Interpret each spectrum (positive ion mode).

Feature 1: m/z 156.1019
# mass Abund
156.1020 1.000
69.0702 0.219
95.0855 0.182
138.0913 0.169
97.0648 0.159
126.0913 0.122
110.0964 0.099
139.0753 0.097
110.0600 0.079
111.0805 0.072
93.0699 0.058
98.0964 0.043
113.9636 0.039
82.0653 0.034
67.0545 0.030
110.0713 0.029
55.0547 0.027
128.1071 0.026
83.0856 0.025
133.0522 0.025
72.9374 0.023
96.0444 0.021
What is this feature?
The ion is C8H14NO2+. Confidence 0.99. Retention time: 115 s.

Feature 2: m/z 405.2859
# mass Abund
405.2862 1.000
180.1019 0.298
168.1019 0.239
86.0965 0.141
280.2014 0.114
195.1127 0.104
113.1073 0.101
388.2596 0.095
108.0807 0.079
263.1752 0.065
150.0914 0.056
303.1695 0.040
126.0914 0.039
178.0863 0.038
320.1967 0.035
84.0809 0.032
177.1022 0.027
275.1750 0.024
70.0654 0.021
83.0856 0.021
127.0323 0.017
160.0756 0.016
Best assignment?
Tentative composition C22H37N4O3+. Confidence 0.78. Retention time: 116 s.

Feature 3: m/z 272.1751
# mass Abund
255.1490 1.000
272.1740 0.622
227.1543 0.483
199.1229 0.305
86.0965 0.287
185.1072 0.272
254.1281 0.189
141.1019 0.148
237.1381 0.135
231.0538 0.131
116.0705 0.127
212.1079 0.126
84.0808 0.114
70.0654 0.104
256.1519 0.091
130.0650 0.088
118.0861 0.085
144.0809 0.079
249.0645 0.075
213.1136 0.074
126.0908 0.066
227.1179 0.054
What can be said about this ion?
Peaks explained: 255.1490 C16H19N2O+, 227.1543 C15H19N2+, 199.1229 C13H15N2+. The ion is C16H22N3O+. Confidence 0.96. Retention time: 118 s.

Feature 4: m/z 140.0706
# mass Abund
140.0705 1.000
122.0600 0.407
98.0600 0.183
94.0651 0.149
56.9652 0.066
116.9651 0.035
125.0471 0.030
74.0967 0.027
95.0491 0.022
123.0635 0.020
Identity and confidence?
Fragment formulas: 122.0600 C7H8NO+, 98.0600 C5H8NO+, 94.0651 C6H8N+. The ion is C7H10NO2+. Confidence 1.00. Retention time: 118 s.

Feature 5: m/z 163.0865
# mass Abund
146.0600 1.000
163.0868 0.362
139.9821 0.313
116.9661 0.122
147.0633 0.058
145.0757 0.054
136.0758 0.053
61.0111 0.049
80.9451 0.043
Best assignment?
Peaks explained: 146.0600 C9H8NO+, 145.0757 C9H9N2+. The ion is C9H11N2O+. Confidence 0.99. Retention time: 118 s.

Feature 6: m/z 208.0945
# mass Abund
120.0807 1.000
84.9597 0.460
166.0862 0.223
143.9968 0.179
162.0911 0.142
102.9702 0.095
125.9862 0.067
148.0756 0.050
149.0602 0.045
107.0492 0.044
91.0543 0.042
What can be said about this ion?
The ion is C9H15NNaO3+. This ion alone may not settle the call. Confidence 0.95. Retention time: 119 s.

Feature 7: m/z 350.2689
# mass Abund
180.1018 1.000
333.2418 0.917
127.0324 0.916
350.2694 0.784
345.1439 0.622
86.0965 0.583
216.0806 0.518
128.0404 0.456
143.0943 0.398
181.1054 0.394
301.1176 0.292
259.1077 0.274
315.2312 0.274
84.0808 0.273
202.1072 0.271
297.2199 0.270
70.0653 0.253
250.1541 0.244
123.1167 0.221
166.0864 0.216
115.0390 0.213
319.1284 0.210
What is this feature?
The ion is C21H36NO3+. Confidence 0.97. Retention time: 120 s.

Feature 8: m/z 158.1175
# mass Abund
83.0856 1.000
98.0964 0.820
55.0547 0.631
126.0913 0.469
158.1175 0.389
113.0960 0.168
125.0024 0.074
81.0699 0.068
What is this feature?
The ion is C8H16NO2+. Confidence 1.00. Retention time: 122 s.

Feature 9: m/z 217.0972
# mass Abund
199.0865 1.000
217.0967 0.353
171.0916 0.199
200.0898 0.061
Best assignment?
Fragment formulas: 199.0865 C12H11N2O+, 171.0916 C11H11N2+. C12H13N2O2+; most likely C12H12N2O2 as [M+H]+. No structure assigned. Confidence 0.91. Retention time: 122 s.

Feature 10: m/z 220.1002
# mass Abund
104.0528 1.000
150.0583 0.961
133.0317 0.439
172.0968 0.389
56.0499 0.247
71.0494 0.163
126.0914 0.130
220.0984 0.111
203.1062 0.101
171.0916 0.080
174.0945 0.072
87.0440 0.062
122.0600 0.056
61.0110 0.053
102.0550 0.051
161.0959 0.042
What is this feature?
Level 2: Met-C4:0 | C9H17NO3S | [M+H]+ | CCCC(=O)NC(CCSC)C(=O)O. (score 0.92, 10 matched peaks). Retention time: 123 s.

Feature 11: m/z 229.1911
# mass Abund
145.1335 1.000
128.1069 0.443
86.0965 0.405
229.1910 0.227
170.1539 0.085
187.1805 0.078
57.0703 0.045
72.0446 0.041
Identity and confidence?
Fragment formulas: 170.1539 C10H20NO+, 145.1335 C7H17N2O+, 128.1069 C7H14NO+, 86.0965 C5H12N+. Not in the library, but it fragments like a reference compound (CCC(=O)NCCCCCNC(C)=O) offset by +28.0313 = +C2H4. Likely C12H24N2O2, observed as [M+H]+. Retention time: 125 s.

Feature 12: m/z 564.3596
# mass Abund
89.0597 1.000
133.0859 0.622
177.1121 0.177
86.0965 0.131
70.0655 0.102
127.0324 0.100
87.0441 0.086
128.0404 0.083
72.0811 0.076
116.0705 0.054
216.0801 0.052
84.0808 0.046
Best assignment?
Fragments: 177.1121 C8H17O4+, 133.0859 C6H13O3+, 89.0597 C4H9O2+, 87.0441 C4H7O2+. The ion is C24H54NO13+. Confidence 1.00. Retention time: 126 s.

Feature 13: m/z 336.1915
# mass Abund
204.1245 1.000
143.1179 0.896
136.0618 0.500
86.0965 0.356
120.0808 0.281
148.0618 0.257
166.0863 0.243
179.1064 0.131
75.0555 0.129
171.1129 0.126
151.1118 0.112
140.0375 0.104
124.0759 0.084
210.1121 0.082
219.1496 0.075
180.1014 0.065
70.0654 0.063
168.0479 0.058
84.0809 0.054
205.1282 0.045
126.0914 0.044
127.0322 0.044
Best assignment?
C17H26N3O4+; most likely C17H25N3O4 as [M+H]+. No structure assigned. Confidence 0.94. Retention time: 126 s.
Structure candidates for C17H25N3O4 [M+H]+, most likely first: Gly-Leu-Phe, CC(C)CC(NC(=O)CN)C(=O)NC(Cc1ccccc1)C(=O)O 0.13; Ile-Gly-Phe, CCC(C)C(N)C(=O)NCC(=O)NC(Cc1ccccc1)C(=O)O 0.09; Leu-Gly-Phe, CC(C)CC(N)C(=O)NCC(=O)NC(Cc1ccccc1)C(=O)O 0.08; none of these 0.70

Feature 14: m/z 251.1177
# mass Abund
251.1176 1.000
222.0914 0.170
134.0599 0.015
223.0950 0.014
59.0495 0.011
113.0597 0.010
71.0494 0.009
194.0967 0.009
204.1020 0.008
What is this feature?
The ion is C16H15N2O+. Confidence 0.92. Retention time: 126 s.
Structure candidates for C16H14N2O [M+H]+, most likely first: CN1C(=O)CN=C(c2ccccc2)c2ccccc21 0.05; 6-methyl-5,12b-dihydroisoindolo[1,2-a]phthalazin-8-one, CN1Cc2ccccc2C2c3ccccc3C(=O)N21 0.04; OC1=Nc2ccccc2C12CNCc1ccccc12 (in silico) 0.03; O=C1c2ccccc2C2c3ccccc3NCCN12 0.03; none of these 0.85

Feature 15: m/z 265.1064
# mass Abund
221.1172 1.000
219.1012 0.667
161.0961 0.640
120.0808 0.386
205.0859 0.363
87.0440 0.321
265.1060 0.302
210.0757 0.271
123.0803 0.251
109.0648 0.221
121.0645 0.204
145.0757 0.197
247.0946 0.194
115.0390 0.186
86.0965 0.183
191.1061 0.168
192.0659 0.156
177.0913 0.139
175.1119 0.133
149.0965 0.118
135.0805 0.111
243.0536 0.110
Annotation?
Fragment formulas: 221.1172 C13H17O3+, 219.1012 C13H15O3+. Formula only (level 4): ion C14H17O5+; adduct uncertain. Retention time: 127 s.

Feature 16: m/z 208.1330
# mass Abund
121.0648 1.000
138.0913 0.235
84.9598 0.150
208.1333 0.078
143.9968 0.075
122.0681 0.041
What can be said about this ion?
The ion is C12H18NO2+. Class: Phenols. Confidence 1.00. Retention time: 129 s.

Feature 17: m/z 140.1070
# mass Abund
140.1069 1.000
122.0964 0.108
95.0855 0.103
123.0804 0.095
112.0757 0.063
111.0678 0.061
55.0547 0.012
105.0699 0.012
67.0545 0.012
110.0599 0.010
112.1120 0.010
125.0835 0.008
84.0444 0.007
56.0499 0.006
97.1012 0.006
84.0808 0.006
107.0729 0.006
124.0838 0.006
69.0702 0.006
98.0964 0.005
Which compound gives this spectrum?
The ion is C8H14NO+. Confidence 0.99. Retention time: 130 s.

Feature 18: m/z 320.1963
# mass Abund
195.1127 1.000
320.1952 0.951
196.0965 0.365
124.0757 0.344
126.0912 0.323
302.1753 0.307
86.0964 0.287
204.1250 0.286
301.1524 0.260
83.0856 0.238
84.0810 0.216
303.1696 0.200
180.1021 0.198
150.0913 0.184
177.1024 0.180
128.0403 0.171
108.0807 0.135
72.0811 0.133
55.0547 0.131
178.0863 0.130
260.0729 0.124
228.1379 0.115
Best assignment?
Ion C17H26N3O3+; neutral C17H25N3O3, RDBE 7; structure open. Retention time: 130 s.

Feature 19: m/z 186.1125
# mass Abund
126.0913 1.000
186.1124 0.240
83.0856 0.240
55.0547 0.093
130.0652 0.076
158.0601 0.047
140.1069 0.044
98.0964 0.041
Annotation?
The ion is C9H16NO3+. Confidence 0.99. Retention time: 131 s.

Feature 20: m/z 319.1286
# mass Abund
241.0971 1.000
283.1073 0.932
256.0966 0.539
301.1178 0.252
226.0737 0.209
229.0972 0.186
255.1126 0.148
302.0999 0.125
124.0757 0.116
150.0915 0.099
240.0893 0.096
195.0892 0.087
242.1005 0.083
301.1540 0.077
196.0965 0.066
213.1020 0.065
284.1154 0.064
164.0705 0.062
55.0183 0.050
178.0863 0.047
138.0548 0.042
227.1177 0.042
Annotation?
C16H19N2O5+; most likely C16H18N2O5 as [M+H]+. No structure assigned. Confidence 0.97. Retention time: 133 s.
Structure candidates for C16H18N2O5 [M+H]+, most likely first: C=CC1=C(C)C(=O)NC1(O)C=C1NC(=O)C(CCC(=O)O)=C1C 0.19; C=CC1=C(C)C(=O)NC1=CC1(O)NC(=O)C(CCC(=O)O)=C1C 0.08; C=CC1=C(C)C(O)(C=C2NC(=O)C(CCC(=O)O)=C2C)NC1=O 0.06; none of these 0.67

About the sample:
Source given for the study: environmental samples
Instrument: Q Exactive
Preparation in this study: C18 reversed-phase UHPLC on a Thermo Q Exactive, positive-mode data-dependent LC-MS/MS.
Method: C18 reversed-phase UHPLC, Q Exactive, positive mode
Dataset: EMP 500 Metabolomics
